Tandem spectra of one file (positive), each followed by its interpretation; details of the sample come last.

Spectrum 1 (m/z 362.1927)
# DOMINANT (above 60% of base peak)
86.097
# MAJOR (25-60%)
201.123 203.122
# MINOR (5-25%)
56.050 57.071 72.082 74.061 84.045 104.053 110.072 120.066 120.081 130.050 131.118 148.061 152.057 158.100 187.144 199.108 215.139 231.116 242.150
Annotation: Ion C15H28N3O7+, likely [M+H]+ of C15H27N3O7; structure open. Likely class: Polypeptides. Elutes at 31 s.

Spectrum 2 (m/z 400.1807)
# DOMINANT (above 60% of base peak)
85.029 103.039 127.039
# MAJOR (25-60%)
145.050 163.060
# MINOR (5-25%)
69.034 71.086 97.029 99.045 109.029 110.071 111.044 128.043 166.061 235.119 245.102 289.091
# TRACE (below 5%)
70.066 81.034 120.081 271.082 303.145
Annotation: Ion C15H30NO11+, likely [M+NH4]+ of C15H26O11; structure open. Elutes at 63 s.
Possible structures for C15H26O11 [M+NH4]+ (probability): C=CCOC1OC(CO)C(OC2OC(CO)C(O)C(O)C2O)C(O)C1O 0.06 | CC(CO)OC1OC(COC(=O)CC(C)(O)CC(=O)O)C(O)C(O)C1O (in silico) 0.05 | C=CCOC1OC(COC2OC(CO)C(O)C(O)C2O)C(O)C(O)C1O 0.05 | none of these 0.84

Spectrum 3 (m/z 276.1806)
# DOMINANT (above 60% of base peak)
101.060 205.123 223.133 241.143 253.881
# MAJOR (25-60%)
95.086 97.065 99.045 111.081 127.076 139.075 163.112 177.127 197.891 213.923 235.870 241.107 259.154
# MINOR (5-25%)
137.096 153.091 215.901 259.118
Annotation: Ion C13H26NO5+, likely [M+NH4]+ of C13H22O5; structure open. Elutes at 143 s.

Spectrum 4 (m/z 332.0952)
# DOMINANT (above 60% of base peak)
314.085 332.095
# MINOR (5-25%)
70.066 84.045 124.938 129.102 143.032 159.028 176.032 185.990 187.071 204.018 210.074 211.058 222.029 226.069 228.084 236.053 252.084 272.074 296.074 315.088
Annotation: Formula C11H19NO9, ion [M+Na]+. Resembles N-acetylneuraminate (CC(=O)NC1C(O)CC(O)(C(=O)O)OC1C(O)C(O)CO) but not peak for peak; possibly an isomer. Compound class: Organic oxygen compounds > Organooxygen compounds. Elutes at 16 s.

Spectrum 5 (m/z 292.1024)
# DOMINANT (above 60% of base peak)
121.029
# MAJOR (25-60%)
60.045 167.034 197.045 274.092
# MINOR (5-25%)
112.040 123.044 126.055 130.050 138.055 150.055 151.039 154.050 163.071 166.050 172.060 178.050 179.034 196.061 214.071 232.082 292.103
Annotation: Ion formula C11H18NO8+; adduct and structure open. Likely class: Organooxygen compounds. Elutes at 18 s.

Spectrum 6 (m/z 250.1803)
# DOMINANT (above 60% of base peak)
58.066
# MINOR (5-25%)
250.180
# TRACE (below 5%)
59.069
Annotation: Ion formula C15H24NO2+; adduct and structure open. Elutes at 127 s.
Possible structures for C15H23NO2 [M+H]+ (probability): N,O-Desmethyltramadol, CN(C)CC1CCCCC1(O)c1cccc(O)c1 0.10 | none of these 0.90

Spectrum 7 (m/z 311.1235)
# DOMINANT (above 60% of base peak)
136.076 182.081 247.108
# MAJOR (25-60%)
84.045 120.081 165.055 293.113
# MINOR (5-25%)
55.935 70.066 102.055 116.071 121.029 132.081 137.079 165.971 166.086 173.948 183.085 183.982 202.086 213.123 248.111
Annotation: C14H18N2O6, [M+H]+: alpha-Glutamyl-Tyrosine or an isomer (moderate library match). NC(CCC(=O)O)C(=O)NC(Cc1ccc(O)cc1)C(=O)O. Class: Organic acids and derivatives > Carboxylic acids and derivatives. Elutes at 30 s.

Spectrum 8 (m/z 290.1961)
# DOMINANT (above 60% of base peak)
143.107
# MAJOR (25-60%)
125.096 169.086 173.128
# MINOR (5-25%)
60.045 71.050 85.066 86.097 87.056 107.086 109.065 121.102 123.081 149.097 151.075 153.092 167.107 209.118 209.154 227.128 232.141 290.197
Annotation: Ion formula C14H28NO5+; adduct and structure open. Elutes at 141 s.

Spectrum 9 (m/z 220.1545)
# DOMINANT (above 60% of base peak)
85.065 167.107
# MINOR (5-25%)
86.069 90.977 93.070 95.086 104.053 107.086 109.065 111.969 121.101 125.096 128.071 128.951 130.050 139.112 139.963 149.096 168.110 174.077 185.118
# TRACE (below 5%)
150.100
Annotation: Ion C10H22NO4+, likely [M+NH4]+ of C10H18O4; structure open. Elutes at 92 s.

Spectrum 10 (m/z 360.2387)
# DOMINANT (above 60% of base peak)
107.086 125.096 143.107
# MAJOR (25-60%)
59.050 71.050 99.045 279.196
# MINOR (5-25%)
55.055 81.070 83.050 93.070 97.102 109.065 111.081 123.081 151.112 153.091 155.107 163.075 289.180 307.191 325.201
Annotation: Ion C18H34NO6+, likely [M+NH4]+ of C18H30O6; structure open. Elutes at 208 s.

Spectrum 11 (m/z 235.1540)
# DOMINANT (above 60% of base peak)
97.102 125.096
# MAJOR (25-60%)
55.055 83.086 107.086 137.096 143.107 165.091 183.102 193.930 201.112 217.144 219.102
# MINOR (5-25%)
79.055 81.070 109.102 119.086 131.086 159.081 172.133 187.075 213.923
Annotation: Ion formula C11H23O5+; adduct and structure open. Likely class: Fatty Acyls. Elutes at 159 s.

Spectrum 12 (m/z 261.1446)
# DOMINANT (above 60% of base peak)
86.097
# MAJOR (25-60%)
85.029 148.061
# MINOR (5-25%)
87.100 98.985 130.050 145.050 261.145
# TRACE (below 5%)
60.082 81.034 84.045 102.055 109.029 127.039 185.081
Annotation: Ion C11H21N2O5+, likely [M+H]+ of C11H20N2O5; structure open. Likely class: Carboxylic acids and derivatives. Elutes at 24 s.

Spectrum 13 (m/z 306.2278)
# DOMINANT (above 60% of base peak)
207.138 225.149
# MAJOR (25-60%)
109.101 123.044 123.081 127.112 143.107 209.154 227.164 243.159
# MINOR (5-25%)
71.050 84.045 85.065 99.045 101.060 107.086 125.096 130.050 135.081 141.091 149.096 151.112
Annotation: Ion formula C15H32NO5+; adduct and structure open. Elutes at 125 s.

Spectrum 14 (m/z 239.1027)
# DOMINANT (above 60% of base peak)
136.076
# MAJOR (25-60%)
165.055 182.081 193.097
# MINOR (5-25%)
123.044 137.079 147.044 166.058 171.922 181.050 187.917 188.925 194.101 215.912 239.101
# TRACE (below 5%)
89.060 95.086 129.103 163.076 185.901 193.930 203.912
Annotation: C11H14N2O4, [M+H]+: Gly-Tyr or an isomer (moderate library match). NCC(=O)NC(Cc1ccc(O)cc1)C(=O)O. Class: Organic acids and derivatives / Carboxylic acids and derivatives. Elutes at 27 s.

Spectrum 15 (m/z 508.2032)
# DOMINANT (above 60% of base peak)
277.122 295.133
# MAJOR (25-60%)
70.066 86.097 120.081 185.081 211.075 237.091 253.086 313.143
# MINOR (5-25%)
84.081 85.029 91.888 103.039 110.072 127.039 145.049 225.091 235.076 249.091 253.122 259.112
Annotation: Ion formula C21H34NO13+; adduct and structure open. Elutes at 165 s.

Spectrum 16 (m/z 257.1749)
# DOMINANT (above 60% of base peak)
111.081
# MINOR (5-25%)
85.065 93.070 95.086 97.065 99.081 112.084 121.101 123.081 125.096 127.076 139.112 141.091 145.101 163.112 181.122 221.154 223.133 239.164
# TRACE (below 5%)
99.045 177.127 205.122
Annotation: Ion formula C14H25O4+; adduct and structure open. Elutes at 150 s.

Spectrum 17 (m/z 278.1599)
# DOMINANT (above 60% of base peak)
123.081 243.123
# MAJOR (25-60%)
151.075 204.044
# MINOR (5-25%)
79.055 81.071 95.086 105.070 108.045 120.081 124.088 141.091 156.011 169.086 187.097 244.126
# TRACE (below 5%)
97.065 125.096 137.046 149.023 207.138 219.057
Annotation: Ion C12H24NO6+, likely [M+NH4]+ of C12H20O6; structure open. Elutes at 146 s.

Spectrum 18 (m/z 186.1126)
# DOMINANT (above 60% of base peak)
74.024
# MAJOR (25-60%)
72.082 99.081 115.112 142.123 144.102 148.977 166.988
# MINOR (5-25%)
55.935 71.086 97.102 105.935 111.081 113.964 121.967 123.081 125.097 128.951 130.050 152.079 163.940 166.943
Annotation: Ion formula C9H16NO3+; adduct and structure open. Elutes at 112 s.

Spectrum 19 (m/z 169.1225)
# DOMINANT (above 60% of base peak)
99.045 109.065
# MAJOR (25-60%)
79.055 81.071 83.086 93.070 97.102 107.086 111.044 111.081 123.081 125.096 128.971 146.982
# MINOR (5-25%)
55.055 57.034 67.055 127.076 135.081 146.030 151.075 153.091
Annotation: Ion formula C10H17O2+; adduct and structure open. Elutes at 139 s.

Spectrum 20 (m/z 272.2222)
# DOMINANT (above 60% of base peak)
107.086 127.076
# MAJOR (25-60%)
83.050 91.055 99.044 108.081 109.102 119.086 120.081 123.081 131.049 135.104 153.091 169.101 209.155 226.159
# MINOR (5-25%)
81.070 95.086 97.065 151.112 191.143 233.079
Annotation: Ion formula C15H30NO3+; adduct and structure open. Elutes at 195 s.

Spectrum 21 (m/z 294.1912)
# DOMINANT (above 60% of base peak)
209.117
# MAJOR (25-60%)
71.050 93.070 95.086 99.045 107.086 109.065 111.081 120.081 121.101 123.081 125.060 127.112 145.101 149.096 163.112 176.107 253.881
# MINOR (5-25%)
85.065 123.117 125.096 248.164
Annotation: Ion formula C13H28NO6+; adduct and structure open. Elutes at 157 s.

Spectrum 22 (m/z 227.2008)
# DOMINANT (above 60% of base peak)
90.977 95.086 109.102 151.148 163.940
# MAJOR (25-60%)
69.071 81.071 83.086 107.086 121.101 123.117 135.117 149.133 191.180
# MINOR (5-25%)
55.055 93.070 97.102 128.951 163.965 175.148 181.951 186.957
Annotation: Ion C14H27O2+, likely [M+H]+ of C14H26O2; structure open. Elutes at 290 s.

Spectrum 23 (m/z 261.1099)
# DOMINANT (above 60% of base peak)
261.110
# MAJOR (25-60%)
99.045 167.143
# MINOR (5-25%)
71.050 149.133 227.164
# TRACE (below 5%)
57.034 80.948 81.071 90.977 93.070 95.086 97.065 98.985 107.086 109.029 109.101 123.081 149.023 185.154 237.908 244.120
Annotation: Ion C13H18NaO4+, likely [M+Na]+ of C13H18O4; structure open. Likely class: Benzene and substituted derivatives. This ion alone may not settle the call. Elutes at 237 s.

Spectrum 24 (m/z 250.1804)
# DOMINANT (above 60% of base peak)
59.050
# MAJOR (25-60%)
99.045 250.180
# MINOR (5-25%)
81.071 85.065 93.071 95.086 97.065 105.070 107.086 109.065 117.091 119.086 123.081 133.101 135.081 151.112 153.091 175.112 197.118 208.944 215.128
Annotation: Ion formula C15H24NO2+; adduct and structure open. Elutes at 164 s.

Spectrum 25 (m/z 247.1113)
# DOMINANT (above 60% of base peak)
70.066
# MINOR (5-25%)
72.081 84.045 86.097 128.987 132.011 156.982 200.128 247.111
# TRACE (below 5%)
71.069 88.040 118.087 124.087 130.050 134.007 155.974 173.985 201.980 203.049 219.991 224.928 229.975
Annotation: Ion C10H19N2O3S+, likely [M+H]+ of C10H18N2O3S; structure open. Likely class: Carboxylic acids and derivatives. Elutes at 28 s.
Possible structures for C10H18N2O3S [M+H]+ (probability): Prolyl-Methionine, CSCCC(NC(=O)C1CCCN1)C(=O)O 0.39 | none of these 0.61

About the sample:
Sample origin: Homo sapiens
MS platform: Q Exactive
Study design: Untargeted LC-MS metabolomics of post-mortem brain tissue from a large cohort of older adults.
Material: brain tissue
Project: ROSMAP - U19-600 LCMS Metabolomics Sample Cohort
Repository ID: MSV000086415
